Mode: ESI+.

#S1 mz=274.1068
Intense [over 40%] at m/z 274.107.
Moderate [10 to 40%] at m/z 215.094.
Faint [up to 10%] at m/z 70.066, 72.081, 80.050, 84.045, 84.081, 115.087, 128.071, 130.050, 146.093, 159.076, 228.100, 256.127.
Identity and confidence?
Best formula C15H15NO4 as [M+H]+; not identified further. It comes off at 24 s.
Fragment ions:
m/z 274.107 C15H16NO4+ (precursor)
m/z 215.094 C13H13NO2+•
m/z 130.050 C5H8NO3+ (loss of C10H8O)
m/z 128.071 C6H10NO2+ (loss of C9H6O2)
m/z 84.081 C5H10N+ (loss of C10H6O4)
m/z 84.045 C4H6NO+ (loss of C11H10O3)
m/z 80.050 C5H6N+ (loss of C10H10O4)
m/z 72.081 C4H10N+
m/z 70.066 C4H8N+

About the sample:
Sample origin: Homo sapiens
Instrument: Q Exactive
Extract: methanol-water (1:1)
Material: feces
Method: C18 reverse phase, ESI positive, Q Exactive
Clinical group: rheumatoid arthritis
Time: visit T2
Treatment: anti-inflammatory diet
Dataset: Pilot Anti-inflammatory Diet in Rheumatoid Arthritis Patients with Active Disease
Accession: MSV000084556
